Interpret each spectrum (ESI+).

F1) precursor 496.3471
(55.0544, 4.2) [C4H7+] | (57.0700, 9.7) [C4H9+] | (73.0647, 3.0) | (83.0854, 6.8) [C6H11+] | (89.0595, 59.6) [C4H9O2+] | (101.0959, 25.8) [C6H13O+] | (107.0701, 8.4) [C4H11O3+] | (111.0439, 7.5) [C6H7O2+] | (117.0908, 2.5) | (129.0544, 2.0) | (133.0857, 10.5) [C6H13O3+] | (145.1221, 32.1) [C8H17O2+] | (151.0962, 12.5) [C6H15O4+] | (155.0700, 100.0) [C8H11O3+] | (157.0856, 24.0) [C8H13O3+] | (163.1325, 30.8) [C8H19O3+] | (173.0805, 26.3) [C8H13O4+] | (184.0729, 2.6) | (189.1481, 5.7) [C10H21O3+] | (207.1587, 32.6) [C10H23O4+] | (217.1066, 13.8) [C10H17O5+] | (229.1431, 5.2) [C12H21O4+] | (255.1586, 3.6) | (261.1328, 45.5) [C12H21O6+] | (273.1691, 3.2) | (305.1590, 3.2) | (317.1952, 16.1) | (361.2213, 2.4)
What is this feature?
Likely formula C24H46O9 ([M+NH4]+, ion C24H50NO9+). Confidence 1.00. It comes off at 10.7 min.
Structure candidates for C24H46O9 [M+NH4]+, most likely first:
CCCCOCCOCCOCCOC(=O)CCCCC(=O)OCCOCCOCCCC (in silico): 22%
other: 78%

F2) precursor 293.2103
(55.0544, 12.5) [C4H7+] | (67.0542, 33.8) [C5H7+] | (69.0699, 8.7) [C5H9+] | (79.0541, 51.7) [C6H7+] | (81.0698, 23.9) [C6H9+] | (83.0490, 22.3) [C5H7O+] | (83.0855, 14.2) [C6H11+] | (91.0541, 16.6) [C7H7+] | (93.0698, 37.1) [C7H9+] | (95.0854, 16.9) [C7H11+] | (97.1011, 26.3) [C7H13+] | (105.0698, 25.6) [C8H9+] | (107.0491, 16.9) [C7H7O+] | (107.0854, 68.1) [C8H11+] | (109.1011, 28.1) [C8H13+] | (117.0696, 8.8) [C9H9+] | (119.0854, 29.1) [C9H11+] | (121.1010, 28.7) [C9H13+] | (125.0960, 26.5) [C8H13O+] | (131.0854, 13.5) [C10H11+] | (133.1010, 29.9) [C10H13+] | (135.0801, 10.8) [C9H11O+] | (145.1010, 13.5) [C11H13+] | (147.1166, 22.4) [C11H15+] | (149.0959, 100.0) [C10H13O+] | (159.1164, 11.5) [C12H15+] | (173.1323, 8.2) [C13H17+] | (275.1998, 21.0) [C18H27O2+ loss of H2O]
Which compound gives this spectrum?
Ion formula C18H29O3+; adduct and structure open. May be an in-source fragment. Confidence 1.00. It comes off at 10.7 min.

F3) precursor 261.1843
(67.0541, 1.6) | (70.0648, 1.8) | (81.0699, 1.7) | (83.0853, 6.3) [C6H11+] | (93.0698, 1.6) | (95.0853, 16.3) [C7H11+] | (105.0698, 100.0) [C8H9+] | (107.0854, 5.3) [C8H11+] | (109.1011, 25.7) [C8H13+] | (117.0698, 2.1) | (119.0854, 64.9) [C9H11+] | (121.1008, 2.4) | (131.0855, 13.1) [C10H11+] | (133.1004, 1.2) | (136.0749, 1.7) | (145.1011, 29.7) [C11H13+] | (159.1168, 26.9) [C12H15+] | (173.1322, 26.0) [C13H17+ loss of C4H8O2] | (186.1405, 2.5) | (201.1634, 52.0) [C15H21+ loss of C2H4O2] | (242.1985, 1.1) | (250.2948, 1.1)
What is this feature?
Ion formula C17H25O2+; adduct and structure open. Confidence 1.00. It comes off at 10.7 min.

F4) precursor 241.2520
(55.0544, 31.6) [C4H7+] | (57.0701, 33.5) [C4H9+] | (69.0699, 100.0) [C5H9+] | (71.0855, 31.1) [C5H11+] | (81.0697, 1.9) | (83.0854, 95.0) [C6H11+] | (85.1010, 12.8) [C6H13+] | (97.1011, 83.8) [C7H13+] | (111.1168, 36.3) [C8H15+] | (125.1324, 2.6) | (134.1729, 1.6) | (151.8996, 1.6) | (155.8253, 1.5) | (221.9170, 1.7)
What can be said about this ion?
Ion formula C16H33O+; adduct and structure open. Confidence 1.00. It comes off at 11.0 min.

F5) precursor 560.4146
(57.0701, 16.0) [C4H9+] | (71.0855, 28.3) [C5H11+] | (85.1011, 29.6) [C6H13+] | (87.0439, 9.7) [C4H7O2+] | (89.0596, 100.0) | (93.0696, 1.6) | (107.0701, 1.3) | (121.0647, 37.0) [C8H9O+] | (130.0863, 1.1) | (131.0706, 1.0) | (133.0857, 56.4) | (135.0804, 3.7) | (147.0804, 9.1) [C10H11O+] | (149.0963, 5.7) [C10H13O+] | (163.1118, 4.2) [C11H15O+] | (165.0908, 28.4) [C10H13O2+] | (167.1065, 1.1) | (177.1121, 9.9) | (191.1065, 1.4) | (193.1216, 1.3) | (209.1170, 8.1) [C12H17O3+] | (261.2208, 24.6) [C18H29O+] | (305.2469, 22.1) [C20H33O2+]
Identity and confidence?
Likely formula C30H54O8 ([M+NH4]+, ion C30H58NO8+). Confidence 0.99. It comes off at 11.3 min.
Structure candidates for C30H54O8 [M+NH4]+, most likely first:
CCCCCCCCCCc1ccc(OCCOCCOCCOCCOCCOCCOCCO)cc1 (in silico): 14%
CCCCCCCC(C)(C)c1ccc(OCCOCCOCCOCCOCCOCCOCCO)cc1 (in silico): 4%
other: 82%

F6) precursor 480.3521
(57.0700, 22.3) [C4H9+] | (71.0855, 54.0) [C5H11+] | (77.0384, 3.2) | (80.0538, 4.3) | (85.1010, 11.7) [C6H13+] | (87.0440, 21.3) [C4H7O2+] | (89.0596, 100.0) [C4H9O2+] | (90.0628, 3.5) | (102.0673, 3.8) | (107.0703, 4.5) [C4H11O3+] | (121.0647, 40.6) [C8H9O+] | (133.0858, 43.8) [C6H13O3+] | (145.1217, 5.5) [C8H17O2+] | (155.0693, 7.7) [C8H11O3+] | (163.1325, 17.4) [C8H19O3+] | (165.0903, 14.8) [C10H13O2+] | (214.9048, 3.2) | (247.2056, 6.8) [C17H27O+]
Annotation?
Formula C24H46O8 ([M+NH4]+), rings plus double bonds: 2. No structure assigned. It comes off at 10.9 min.

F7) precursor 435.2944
(55.0545, 4.0) [C4H7+] | (57.0701, 12.7) [C4H9+] | (67.0543, 1.6) [C5H7+] | (73.0284, 1.4) [C3H5O2+] | (73.0647, 4.2) [C4H9O+] | (83.0492, 2.0) [C5H7O+] | (83.0854, 5.1) [C6H11+] | (89.0231, 1.1) | (89.0596, 100.0) [C4H9O2+] | (101.0960, 16.5) [C6H13O+] | (107.0701, 23.2) [C4H11O3+] | (111.0439, 17.4) [C6H7O2+] | (113.0595, 2.2) [C6H9O2+] | (127.0748, 2.1) [C7H11O2+] | (129.0545, 1.9) [C6H9O3+] | (139.0753, 1.2) [C8H11O2+] | (145.1221, 25.8) [C8H17O2+] | (155.0700, 95.5) [C8H11O3+] | (157.0857, 14.8) [C8H13O3+] | (163.1326, 36.8) [C8H19O3+] | (173.0806, 18.4) [C8H13O4+] | (199.0959, 1.9) [C10H15O4+] | (217.1067, 11.3) [C10H17O5+] | (255.1584, 1.4) | (261.1330, 5.4) [C12H21O6+] | (317.1949, 2.8) [C16H29O6+]
Which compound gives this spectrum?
C22H42O8, seen as [M+H]+. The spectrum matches Bis[2-(2-butoxyethoxy)ethyl] hexandioate, CCCCOCCOCCOC(=O)CCCCC(=O)OCCOCCOCCCC (MSI level 2). It comes off at 10.8 min.

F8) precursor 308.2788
(51.9512, 1.5) | (57.0701, 17.7) [C4H9+] | (71.0856, 23.4) [C5H11+] | (85.1012, 29.8) [C6H13+] | (89.0596, 100.0) | (99.1164, 2.0) | (107.0697, 5.5) [C4H11O3+] | (114.8415, 1.7) | (133.0856, 19.3) | (151.0963, 29.1) [C6H15O4+] | (253.9565, 1.7) | (280.2370, 1.9)
Which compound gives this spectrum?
Likely formula C16H34O4 ([M+NH4]+, ion C16H38NO4+). Confidence 0.96. It comes off at 10.9 min.
Structure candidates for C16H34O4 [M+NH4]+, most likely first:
2-[2-(2-decoxyethoxy)ethoxy]ethanol, CCCCCCCCCCOCCOCCOCCO: 49%
2-[2-[2-(8-methylnonoxy)ethoxy]ethoxy]ethanol, CC(C)CCCCCCCOCCOCCOCCO: 14%
2-[2-[2-(3-methylnonoxy)ethoxy]ethoxy]ethanol, CCCCCCC(C)CCOCCOCCOCCO: 6%
2-[2-[2-(7-methylnonoxy)ethoxy]ethoxy]ethanol, CCC(C)CCCCCCOCCOCCOCCO: 4%
other: 27%

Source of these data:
Source: Nicotiana benthamiana
Instrument: Q Exactive
Preparation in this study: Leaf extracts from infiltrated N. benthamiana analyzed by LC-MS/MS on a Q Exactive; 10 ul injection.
Material: leaf
Treatment: no labeled substrate
Genotype: empty vector
Dataset: Kava enzyme expression in Nicotiana benthamiana
Accession: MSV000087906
